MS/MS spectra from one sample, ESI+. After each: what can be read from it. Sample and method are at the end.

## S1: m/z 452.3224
- >50%: 237.2216 [C16H29O+] 255.2322 [C16H31O2+]
- 15-50%: 219.2111 [C16H27+]
- 4-15%: 81.0702 [C6H9+] 83.0858 [C6H11+] 85.0285 [C4H5O2+] 85.1014 [C6H13+] 93.0700 [C7H9+] 95.0857 [C7H11+] 97.0650 [C6H9O+] 97.1013 [C7H13+] 107.0857 [C8H11+] 109.1013 [C8H13+] 111.0807 [C7H11O+] 115.0754 [C6H11O2+] 121.1013 [C9H13+] 123.1170 [C9H15+] 125.0962 [C8H13O+] 129.0911 [C7H13O2+] 135.1170 [C10H15+] 139.1118 [C9H15O+] 149.1327 [C11H17+] 153.1276 [C10H17O+] 157.1225 [C9H17O2+] 163.1484 [C12H19+] 167.1431 [C11H19O+] 171.1383 [C10H19O2+] 177.1642 [C13H21+] 181.1587 [C12H21O+] 185.1537 [C11H21O2+] 199.1695 [C12H23O2+] 212.2375 [C14H30N+] 213.2407
Call: Ion C22H46NO8+, likely [M+NH4]+ of C22H42O8; structure open. Class: Fatty Acyls. It comes off at 9.1 min.

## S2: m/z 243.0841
- >50%: 226.0814 [C15H14S+•] 243.0842 [C15H15OS+ precursor]
- 4-15%: 211.0577 [C14H11S+ loss of CH4O]
Call: Ion C15H15OS+, likely [M+H]+ of C15H14OS; structure open. It comes off at 9.1 min.
Chance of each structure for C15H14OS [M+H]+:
- 9,9-dimethylthioxanthene 10-oxide, CC1(C)c2ccccc2S(=O)c2ccccc21: 0.10
- 2,7-dimethyl-9H-thioxanthene 10-oxide, Cc1ccc2c(c1)Cc1cc(C)ccc1S2=O: 0.07
- 2-ethyl-8-methyldibenzothiophene 5-oxide, CCc1ccc2c(c1)-c1cc(C)ccc1S2=O: 0.04
- 1,2-dimethyl-9H-thioxanthene 10-oxide, Cc1ccc2c(c1C)Cc1ccccc1S2=O: 0.04
- none of these: 0.75

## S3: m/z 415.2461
- >50%: 98.9843 [H4O4P+] 143.0106 [C2H8O5P+] 199.0732 [C6H16O5P+] 243.0996 [C8H20O6P+] 297.1467 [C12H26O6P+]
- 15-50%: 81.0702 [C6H9+] 83.0858 [C6H11+] 101.0962 [C6H13O+] 125.0000 [C2H6O4P+] 197.0575 [C6H14O5P+] 299.1624 [C12H28O6P+] 315.1572 [C12H28O7P+] 343.1884 [C14H32O7P+ loss of C4H8O] 397.2374 415.2475 [C18H40O8P+ precursor]
- 4-15%: 93.0701 95.0856 105.0700 107.0856 109.1013 117.0910 [C6H13O2+] 119.0857 133.1013 142.1230 145.1014 155.0104 [C3H8O5P+] 169.0264 [C4H10O5P+] 171.1170 225.0896 [C8H18O5P+] 255.1000 [C9H20O6P+]
Call: [M+H]+ of C18H39O8P; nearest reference CCCCOCCOP(=O)(OCCOCCCC)OCCOCCC(C)O, or a close isomer. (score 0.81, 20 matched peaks). It comes off at 9.2 min.

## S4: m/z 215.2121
- >50%: 130.1592 [C8H20N+ loss of C4H7NO]
- 15-50%: 215.2121 [C12H27N2O+ precursor]
- 4-15%: 156.1385 [C9H18NO+ loss of C3H9N]
Call: Ion C12H27N2O+, likely [M+H]+ of C12H26N2O; structure open. It comes off at 9.7 min.

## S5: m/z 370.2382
- >50%: 225.1277 [C16H17O+] 370.2382 [C23H32NO3+ precursor]
- 15-50%: 81.0701 [C6H9+] 93.0700 [C7H9+] 100.1122 [C6H14N+] 105.0700 [C8H9+] 107.0856 [C8H11+] 147.0442 [C9H7O2+] 151.0755 [C9H11O2+] 197.1327 [C15H17+] 207.1171 [C16H15+] 243.1383 [C16H19O2+] 271.1333 [C17H19O3+ loss of C6H13N] 289.1437 352.2285 [C23H30NO2+ loss of H2O]
- 4-15%: 83.0857 [C6H11+] 91.0543 [C7H7+] 95.0856 [C7H11+] 109.1014 [C8H13+] 117.0547 [C5H9O3+] 119.0493 [C8H7O+] 119.0857 [C9H11+] 121.0649 [C8H9O+] 123.0805 [C8H11O+] 133.0649 [C9H9O+] 143.0858 [C11H11+] 147.0806 [C10H11O+] 149.0599 [C9H9O2+] 155.0856 [C12H11+] 157.1013 [C12H13+] 197.0963 [C14H13O+] 199.1483 [C15H19+] 209.1330 [C16H17+] 215.1435 [C15H19O+] 227.1435 [C16H19O+] 352.2953
Call: The ion is C23H32NO3+. It comes off at 10.1 min.

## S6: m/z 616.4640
- >50%: 89.0599 [C4H9O2+] 133.0861 [C6H13O3+]
- 15-50%: 85.1014 [C6H13+] 177.1124 [C8H17O4+]
- 4-15%: 87.0443 [C4H7O2+] 117.0912 [C6H13O2+] 229.2167 [C14H29O2+] 273.2430 [C16H33O3+] 599.4386 [C30H63O11+ loss of NH3]
Call: Level 3: related to the [M+NH4]+ ion of Polidocanol, CCCCCCCCCCCCOCCOCCOCCOCCOCCOCCOCCOCCOCCO, with +O (+15.9949 Da). So [M+NH4]+ of C30H62O11. Likely change: an extra oxygen (hydroxylated or oxidized form). The formula is firmer than the structure. It comes off at 10.4 min.

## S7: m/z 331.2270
- >50%: 83.0493 [C5H7O+]
- 15-50%: 201.1276 [C14H17O+] 299.2009 [C20H27O2+ loss of CH4O] 331.2257 [C21H31O3+ precursor]
- 4-15%: 81.0701 [C6H9+] 93.0700 [C7H9+] 95.0856 [C7H11+] 105.0700 [C8H9+] 107.0856 [C8H11+] 109.1013 [C8H13+] 119.0857 [C9H11+] 121.1013 [C9H13+] 131.0857 [C10H11+] 133.1013 [C10H13+] 143.0857 [C11H11+] 145.0651 [C10H9O+] 145.1013 [C11H13+] 147.1169 [C11H15+] 155.0857 [C12H11+] 157.1013 [C12H13+] 159.0807 [C11H11O+] 159.1171 [C12H15+] 169.1013 [C13H13+] 171.1169 [C13H15+] 173.0964 [C12H13O+] 173.1327 [C13H17+] 183.1170 [C14H15+] 197.1326 [C15H17+] 211.1481 [C16H19+] 215.1433 [C15H19O+] 225.1279 239.1434 253.1953 [C19H25+ loss of C2H6O3] 271.2059 [C19H27O+ loss of C2H4O2] 281.1904 [C20H25O+ loss of CH6O2] 313.2177 [C21H29O2+ loss of H2O]
Call: The ion is C21H31O3+. It comes off at 10.8 min.

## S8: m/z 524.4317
- >50%: 443.3524 [C29H47O3+ loss of C2H11NO2]
- 15-50%: 425.3420 [C29H45O2+ loss of C2H13NO3] 461.3630 [C29H49O4+ loss of C2H9NO]
- 4-15%: 89.0597 95.0856 [C7H11+] 109.1014 [C8H13+] 189.0911 [C12H13O2+] 301.2895 [C22H37+] 343.3001 401.3419
Call: Ion C31H58NO5+, likely [M+NH4]+ of C31H54O5; structure open. It comes off at 11.4 min.

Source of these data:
Source given for the study: environmental samples
Instrument: Q Exactive
Study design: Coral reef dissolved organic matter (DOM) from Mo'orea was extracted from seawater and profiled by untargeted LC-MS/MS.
Setting: coral reef, Mo'orea
Material: seawater DOM (PPL extract)
Method: Q Exactive LC-MS/MS, PPL extract
Data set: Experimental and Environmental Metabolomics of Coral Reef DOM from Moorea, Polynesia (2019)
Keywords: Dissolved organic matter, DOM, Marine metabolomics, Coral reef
